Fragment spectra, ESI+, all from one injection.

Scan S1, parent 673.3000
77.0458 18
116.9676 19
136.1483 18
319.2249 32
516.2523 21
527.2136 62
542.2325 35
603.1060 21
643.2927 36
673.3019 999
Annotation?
Likely formula C38H42N4O6 ([M+Na]+, ion C38H42N4NaO6+). Class: Tetrapyrroles and derivatives. This ion alone may not settle the call. tR 15.3 min.
Fragment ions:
319.2249 = C18H32NaO3+
527.2136 = C29H32N2NaO6+ (C9H10N2 lost)
673.3019 = C38H42N4NaO6+ precursor

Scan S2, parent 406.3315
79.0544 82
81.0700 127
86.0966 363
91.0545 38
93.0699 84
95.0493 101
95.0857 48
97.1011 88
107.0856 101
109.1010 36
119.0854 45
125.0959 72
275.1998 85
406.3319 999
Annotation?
Ion formula C25H44NO3+; adduct and structure open. tR 14.5 min.
Fragment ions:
79.0544 = C6H7+
81.0700 = C6H9+
86.0966 = C5H12N+
91.0545 = C7H7+
93.0699 = C7H9+
95.0493 = C6H7O+
95.0857 = C7H11+
97.1011 = C7H13+
107.0856 = C8H11+
109.1010 = C8H13+
119.0854 = C9H11+
125.0959 = C8H13O+
275.1998 = C18H27O2+ (C7H17NO lost)
406.3319 = C25H44NO3+ precursor

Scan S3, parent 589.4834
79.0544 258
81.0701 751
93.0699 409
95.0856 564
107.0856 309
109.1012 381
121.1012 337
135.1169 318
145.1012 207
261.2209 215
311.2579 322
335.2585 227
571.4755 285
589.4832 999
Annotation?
Ion formula C37H65O5+; adduct and structure open. Class: Glycerolipids. tR 14.4 min.
Fragment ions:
79.0544 = C6H7+
81.0701 = C6H9+
93.0699 = C7H9+
95.0856 = C7H11+
107.0856 = C8H11+
109.1012 = C8H13+
121.1012 = C9H13+
135.1169 = C10H15+
145.1012 = C11H13+
261.2209 = C18H29O+
311.2579 = C19H35O3+
335.2585 = C21H35O3+
589.4832 = C37H65O5+ precursor

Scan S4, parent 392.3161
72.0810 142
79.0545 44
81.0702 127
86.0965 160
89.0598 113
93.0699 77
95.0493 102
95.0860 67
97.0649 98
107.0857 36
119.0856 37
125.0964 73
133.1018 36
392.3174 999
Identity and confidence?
Ion formula C24H42NO3+; adduct and structure open. tR 14.3 min.
Fragment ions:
72.0810 = C4H10N+
79.0545 = C6H7+
81.0702 = C6H9+
86.0965 = C5H12N+
93.0699 = C7H9+
95.0493 = C6H7O+
95.0860 = C7H11+
97.0649 = C6H9O+
107.0857 = C8H11+
119.0856 = C9H11+
125.0964 = C8H13O+
133.1018 = C10H13+
392.3174 = C24H42NO3+ precursor

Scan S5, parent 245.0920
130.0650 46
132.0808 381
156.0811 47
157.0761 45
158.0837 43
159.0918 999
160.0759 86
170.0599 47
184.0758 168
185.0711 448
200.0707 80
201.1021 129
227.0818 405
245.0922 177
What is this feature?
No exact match. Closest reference: N-Acetyltryptophan, CC(O)=NC(Cc1c[nH]c2ccccc12)C(=O)O ([M+H-H2O]+ 229.0972), shifted by +15.9949 (+O). Ion formula C13H13N2O3+. The formula is firmer than the structure. tR 15.6 min.
Fragment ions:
130.0650 = C9H8N+ (C4H5NO3 lost)
132.0808 = C9H10N+ (C4H3NO3 lost)
159.0918 = C10H11N2+ (C3H2O3 lost)
170.0599 = C11H8NO+ (C2H5NO2 lost)
184.0758 = C12H10NO+ (CH3NO2 lost)
185.0711 = C11H9N2O+ (C2H4O2 lost)
200.0707 = C12H10NO2+ (CH3NO lost)
201.1021 = C12H13N2O+ (CO2 lost)
227.0818 = C13H11N2O2+ (H2O lost)
245.0922 = C13H13N2O3+ precursor

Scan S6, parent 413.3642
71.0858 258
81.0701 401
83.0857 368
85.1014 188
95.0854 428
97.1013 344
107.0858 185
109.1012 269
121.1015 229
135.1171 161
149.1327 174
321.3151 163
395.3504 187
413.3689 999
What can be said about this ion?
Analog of MG 18:1; mass difference +56.0626, +C4H8. That gives C25H48O4 ([M+H]+). Most simply C4H8 more (longer chain), position undetermined. Treat the relationship as a lead only. tR 14.2 min.
Fragment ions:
71.0858 = C5H11+
81.0701 = C6H9+
83.0857 = C6H11+
85.1014 = C6H13+
95.0854 = C7H11+
97.1013 = C7H13+
107.0858 = C8H11+
109.1012 = C8H13+
121.1015 = C9H13+
135.1171 = C10H15+
149.1327 = C11H17+
321.3151 = C22H41O+ (C3H8O3 lost)
395.3504 = C25H47O3+ (H2O lost)

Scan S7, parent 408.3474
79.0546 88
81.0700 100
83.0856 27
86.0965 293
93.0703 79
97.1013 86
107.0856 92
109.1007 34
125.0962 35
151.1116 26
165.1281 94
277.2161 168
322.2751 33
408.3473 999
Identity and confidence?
Ion formula C25H46NO3+; adduct and structure open. tR 15.0 min.
Fragment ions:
79.0546 = C6H7+
81.0700 = C6H9+
83.0856 = C6H11+
86.0965 = C5H12N+
93.0703 = C7H9+
97.1013 = C7H13+
107.0856 = C8H11+
109.1007 = C8H13+
125.0962 = C8H13O+
151.1116 = C10H15O+
165.1281 = C11H17O+
277.2161 = C18H29O2+ (C7H17NO lost)
322.2751 = C20H36NO2+ (C5H10O lost)
408.3473 = C25H46NO3+ precursor

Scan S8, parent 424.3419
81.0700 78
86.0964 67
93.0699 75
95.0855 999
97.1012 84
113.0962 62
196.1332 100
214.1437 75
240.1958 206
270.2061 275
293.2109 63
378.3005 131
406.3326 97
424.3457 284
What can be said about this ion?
Ion formula C25H46NO4+; adduct and structure open. tR 13.6 min.
Fragment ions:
81.0700 = C6H9+
86.0964 = C5H12N+
93.0699 = C7H9+
95.0855 = C7H11+
97.1012 = C7H13+
113.0962 = C7H13O+
196.1332 = C11H18NO2+
214.1437 = C11H20NO3+
240.1958 = C14H26NO2+ (C11H20O2 lost)
270.2061 = C15H28NO3+ (C10H18O lost)
293.2109 = C18H29O3+ (C7H17NO lost)
378.3005 = C23H40NO3+ (C2H6O lost)
406.3326 = C25H44NO3+ (H2O lost)
424.3457 = C25H46NO4+ precursor

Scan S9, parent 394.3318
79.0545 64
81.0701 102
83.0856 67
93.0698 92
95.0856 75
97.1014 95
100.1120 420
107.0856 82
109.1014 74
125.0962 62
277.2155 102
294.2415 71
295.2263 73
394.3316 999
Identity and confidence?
Ion formula C24H44NO3+; adduct and structure open. tR 14.2 min.
Fragment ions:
79.0545 = C6H7+
81.0701 = C6H9+
83.0856 = C6H11+
93.0698 = C7H9+
95.0856 = C7H11+
97.1014 = C7H13+
100.1120 = C6H14N+
107.0856 = C8H11+
109.1014 = C8H13+
125.0962 = C8H13O+
277.2155 = C18H29O2+ (C6H15NO lost)
294.2415 = C18H32NO2+ (C6H12O lost)
295.2263 = C18H31O3+ (C6H13N lost)
394.3316 = C24H44NO3+ precursor

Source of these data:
Organism: Solanum lycopersicum
Instrument: Q Exactive
Material: Seedling
Extract: methanol-water (1:1)
Method: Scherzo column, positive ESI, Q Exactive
Time: 48h
Dataset: Tomato Endophyte Positive Mode
